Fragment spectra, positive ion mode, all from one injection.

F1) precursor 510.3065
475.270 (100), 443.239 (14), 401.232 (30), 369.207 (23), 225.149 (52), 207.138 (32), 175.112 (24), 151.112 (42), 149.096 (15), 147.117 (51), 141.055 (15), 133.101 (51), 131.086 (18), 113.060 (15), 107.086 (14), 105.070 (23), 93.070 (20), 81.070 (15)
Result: Likely formula C27H40O8 ([M+NH4]+, ion C27H44NO8+). tR 644 s.

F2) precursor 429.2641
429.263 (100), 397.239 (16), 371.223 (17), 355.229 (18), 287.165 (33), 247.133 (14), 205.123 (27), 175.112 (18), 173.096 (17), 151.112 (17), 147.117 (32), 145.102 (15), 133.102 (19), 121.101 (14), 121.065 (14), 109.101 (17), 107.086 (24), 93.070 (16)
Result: The ion is C26H37O5+. tR 645 s.

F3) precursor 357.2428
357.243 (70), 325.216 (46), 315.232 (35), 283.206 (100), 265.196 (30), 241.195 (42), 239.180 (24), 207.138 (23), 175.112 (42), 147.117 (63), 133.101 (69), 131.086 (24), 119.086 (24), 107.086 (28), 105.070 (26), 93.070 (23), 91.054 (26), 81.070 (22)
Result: The ion is C23H33O3+. tR 647 s.

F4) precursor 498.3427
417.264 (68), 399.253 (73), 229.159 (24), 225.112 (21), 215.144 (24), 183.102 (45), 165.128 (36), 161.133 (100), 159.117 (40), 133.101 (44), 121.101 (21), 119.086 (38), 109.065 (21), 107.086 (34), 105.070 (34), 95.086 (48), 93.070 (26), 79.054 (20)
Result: Likely formula C27H44O7 ([M+NH4]+, ion C27H48NO7+). tR 649 s.

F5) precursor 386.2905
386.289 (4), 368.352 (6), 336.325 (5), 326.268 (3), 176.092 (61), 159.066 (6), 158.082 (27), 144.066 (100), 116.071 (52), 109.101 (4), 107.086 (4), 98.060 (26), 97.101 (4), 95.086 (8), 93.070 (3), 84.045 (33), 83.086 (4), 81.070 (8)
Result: Level 3: related to the [M+H]+ ion of aminoadipic-acid-C14:0, CCCCCCCCCCCCCC(=O)NC(CCCC(=O)O)C(=O)O, with +CH2 (+14.0157 Da). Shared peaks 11, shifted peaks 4. So [M+H]+ of C21H39NO5. Probably one more CH2 (methylated form or homolog); the site is not known. The link is tentative. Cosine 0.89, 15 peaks. tR 650 s.

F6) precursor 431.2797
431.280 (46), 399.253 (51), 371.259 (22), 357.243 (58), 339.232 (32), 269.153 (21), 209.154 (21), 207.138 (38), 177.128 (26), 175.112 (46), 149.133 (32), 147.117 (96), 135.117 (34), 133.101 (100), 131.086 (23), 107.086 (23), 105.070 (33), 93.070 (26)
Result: The ion is C26H39O5+. tR 651 s.

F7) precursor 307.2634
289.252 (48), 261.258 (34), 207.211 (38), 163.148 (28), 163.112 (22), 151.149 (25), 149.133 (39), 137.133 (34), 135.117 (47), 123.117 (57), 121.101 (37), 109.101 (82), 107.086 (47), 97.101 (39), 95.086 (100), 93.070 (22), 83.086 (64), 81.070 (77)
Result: The ion is C20H35O2+. tR 653 s.

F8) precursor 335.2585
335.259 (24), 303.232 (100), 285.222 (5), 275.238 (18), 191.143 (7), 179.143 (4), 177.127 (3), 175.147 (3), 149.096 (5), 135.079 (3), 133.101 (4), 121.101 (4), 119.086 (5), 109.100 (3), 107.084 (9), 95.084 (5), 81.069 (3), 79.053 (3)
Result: Likely formula C21H34O3 ([M+H]+, ion C21H35O3+). tR 654 s.

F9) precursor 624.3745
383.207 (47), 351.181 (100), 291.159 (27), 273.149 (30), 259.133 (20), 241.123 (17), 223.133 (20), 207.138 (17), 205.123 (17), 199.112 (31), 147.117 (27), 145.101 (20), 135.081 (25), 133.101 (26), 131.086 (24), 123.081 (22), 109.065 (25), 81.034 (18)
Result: Likely formula C33H50O10 ([M+NH4]+, ion C33H54NO10+). tR 658 s.

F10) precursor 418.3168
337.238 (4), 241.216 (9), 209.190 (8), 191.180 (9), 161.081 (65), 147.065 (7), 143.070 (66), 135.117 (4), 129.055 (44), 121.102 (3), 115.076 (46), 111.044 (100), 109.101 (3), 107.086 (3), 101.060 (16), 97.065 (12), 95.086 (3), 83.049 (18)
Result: Likely formula C22H40O6 ([M+NH4]+, ion C22H44NO6+). Likely class: Fatty Acyls. tR 658 s.

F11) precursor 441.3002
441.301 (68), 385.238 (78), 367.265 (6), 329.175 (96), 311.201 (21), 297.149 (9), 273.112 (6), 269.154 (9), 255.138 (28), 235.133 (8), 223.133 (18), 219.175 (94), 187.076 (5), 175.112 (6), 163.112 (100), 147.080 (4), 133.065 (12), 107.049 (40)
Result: The ion is C28H41O4+. tR 660 s.

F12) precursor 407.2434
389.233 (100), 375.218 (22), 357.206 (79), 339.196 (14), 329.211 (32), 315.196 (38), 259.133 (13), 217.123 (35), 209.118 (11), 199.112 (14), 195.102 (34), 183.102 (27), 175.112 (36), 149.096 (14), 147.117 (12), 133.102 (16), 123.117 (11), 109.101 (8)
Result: The ion is C23H35O6+. tR 662 s.

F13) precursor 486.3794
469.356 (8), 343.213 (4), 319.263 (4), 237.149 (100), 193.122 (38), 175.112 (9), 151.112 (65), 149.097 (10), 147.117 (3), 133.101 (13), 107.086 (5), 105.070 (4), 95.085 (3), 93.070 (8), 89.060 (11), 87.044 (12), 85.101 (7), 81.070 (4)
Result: Likely formula C27H48O6 ([M+NH4]+, ion C27H52NO6+). tR 664 s.

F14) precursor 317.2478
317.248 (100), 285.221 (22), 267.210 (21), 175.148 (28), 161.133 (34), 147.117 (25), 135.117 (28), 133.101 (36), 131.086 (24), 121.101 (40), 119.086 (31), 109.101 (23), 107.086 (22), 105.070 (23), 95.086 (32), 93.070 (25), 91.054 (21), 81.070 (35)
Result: The ion is C21H33O2+. tR 671 s.

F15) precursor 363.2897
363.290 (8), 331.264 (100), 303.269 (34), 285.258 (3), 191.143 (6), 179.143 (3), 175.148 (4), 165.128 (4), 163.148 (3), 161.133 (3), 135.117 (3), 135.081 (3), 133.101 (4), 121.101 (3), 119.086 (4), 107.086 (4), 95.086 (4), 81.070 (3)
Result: The ion is C23H39O3+. tR 672 s.

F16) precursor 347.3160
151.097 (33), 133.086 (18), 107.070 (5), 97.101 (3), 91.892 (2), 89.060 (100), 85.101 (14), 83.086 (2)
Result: The ion is C20H43O4+. Likely class: Organooxygen compounds. tR 673 s.

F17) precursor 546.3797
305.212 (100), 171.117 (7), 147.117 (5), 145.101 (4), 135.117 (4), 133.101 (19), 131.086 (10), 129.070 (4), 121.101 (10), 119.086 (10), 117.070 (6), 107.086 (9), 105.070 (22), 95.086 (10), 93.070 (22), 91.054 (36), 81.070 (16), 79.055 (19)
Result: The ion is C32H52NO6+. tR 680 s.

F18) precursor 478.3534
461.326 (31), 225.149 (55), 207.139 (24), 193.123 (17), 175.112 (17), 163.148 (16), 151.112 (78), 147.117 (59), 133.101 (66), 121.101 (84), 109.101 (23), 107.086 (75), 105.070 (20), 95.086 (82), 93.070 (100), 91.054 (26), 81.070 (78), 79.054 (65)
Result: The ion is C28H48NO5+. tR 683 s.

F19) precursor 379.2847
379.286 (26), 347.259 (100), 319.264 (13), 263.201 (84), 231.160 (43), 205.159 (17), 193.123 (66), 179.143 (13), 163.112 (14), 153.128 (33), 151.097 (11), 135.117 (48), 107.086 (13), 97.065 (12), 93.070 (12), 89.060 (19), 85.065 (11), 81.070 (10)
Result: The ion is C23H39O4+. tR 686 s.

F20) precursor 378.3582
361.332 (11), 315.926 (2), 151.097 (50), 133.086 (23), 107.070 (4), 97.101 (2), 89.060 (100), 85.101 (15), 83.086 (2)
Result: Likely formula C21H44O4 ([M+NH4]+, ion C21H48NO4+). Likely class: Organooxygen compounds. tR 687 s.
Chance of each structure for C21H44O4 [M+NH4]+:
  2-[2-(2-pentadecoxyethoxy)ethoxy]ethanol, CCCCCCCCCCCCCCCOCCOCCOCCO (0.62)
  none of these (0.38)

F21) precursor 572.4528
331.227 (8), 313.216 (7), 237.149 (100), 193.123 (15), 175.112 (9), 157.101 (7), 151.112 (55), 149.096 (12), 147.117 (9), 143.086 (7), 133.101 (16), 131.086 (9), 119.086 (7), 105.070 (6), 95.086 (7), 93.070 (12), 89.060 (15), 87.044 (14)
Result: Precursor ion composition C32H62NO7+; no structure assigned. tR 693 s.

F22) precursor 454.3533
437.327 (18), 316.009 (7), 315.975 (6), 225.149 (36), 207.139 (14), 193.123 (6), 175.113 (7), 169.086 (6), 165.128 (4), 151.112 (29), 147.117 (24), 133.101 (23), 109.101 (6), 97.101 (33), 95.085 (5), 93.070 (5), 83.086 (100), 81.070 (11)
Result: Ion formula probably C26H48NO5+. tR 693 s.

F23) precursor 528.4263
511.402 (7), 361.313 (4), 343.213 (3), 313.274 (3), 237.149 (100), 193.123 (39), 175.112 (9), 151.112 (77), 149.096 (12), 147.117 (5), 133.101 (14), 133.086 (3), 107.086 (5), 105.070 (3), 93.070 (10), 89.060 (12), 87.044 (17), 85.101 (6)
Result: Likely formula C30H54O6 ([M+NH4]+, ion C30H58NO6+). tR 695 s.
Chance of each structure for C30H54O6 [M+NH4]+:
  CCC=CCC1C(=O)CCC1CC(=O)OCCOCCOCCOCCCCCCCCCCCC (in silico) (0.13)
  none of these (0.87)

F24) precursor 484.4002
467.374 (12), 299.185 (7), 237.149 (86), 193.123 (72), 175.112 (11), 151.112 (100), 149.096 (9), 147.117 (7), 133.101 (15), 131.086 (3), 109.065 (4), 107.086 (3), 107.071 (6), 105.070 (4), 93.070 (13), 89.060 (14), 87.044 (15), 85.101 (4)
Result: The ion is C28H54NO5+. tR 699 s.

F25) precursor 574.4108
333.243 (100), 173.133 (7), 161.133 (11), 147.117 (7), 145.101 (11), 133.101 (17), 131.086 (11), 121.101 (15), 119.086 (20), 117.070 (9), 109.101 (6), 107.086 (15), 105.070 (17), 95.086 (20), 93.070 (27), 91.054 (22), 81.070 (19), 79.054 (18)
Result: The ion is C34H56NO6+. tR 699 s.

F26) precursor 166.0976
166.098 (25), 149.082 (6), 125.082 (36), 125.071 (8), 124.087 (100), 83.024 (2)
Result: Likely formula C8H11N3O ([M+H]+, ion C8H12N3O+). Likely class: Organonitrogen compounds. tR 728 s.
Chance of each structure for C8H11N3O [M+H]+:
  N-(2,5-dimethylpyrimidin-4-yl)acetamide, CC(=O)Nc1nc(C)ncc1C (in silico) (0.08)
  N-(2,6-dimethylpyrimidin-4-yl)acetamide, CC(=O)Nc1cc(C)nc(C)n1 (in silico) (0.06)
  N-(4,6-dimethylpyrimidin-2-yl)acetamide, CC(=O)Nc1nc(C)cc(C)n1 (0.06)
  none of these (0.80)

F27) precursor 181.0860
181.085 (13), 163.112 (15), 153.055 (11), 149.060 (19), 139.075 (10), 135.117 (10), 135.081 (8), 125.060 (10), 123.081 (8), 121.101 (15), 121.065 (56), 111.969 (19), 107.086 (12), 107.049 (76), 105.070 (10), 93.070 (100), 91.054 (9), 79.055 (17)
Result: The ion is C10H13O3+. tR 827 s.

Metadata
Source given for the study: Ocean Environmental Samples
MS platform: Q Exactive
Method: Q Exactive
Setting: ocean, CCE P2107 cruise
Study: 220420 CCEP2107JA EnvMetabOrbi
Tags: Ocean
Accession: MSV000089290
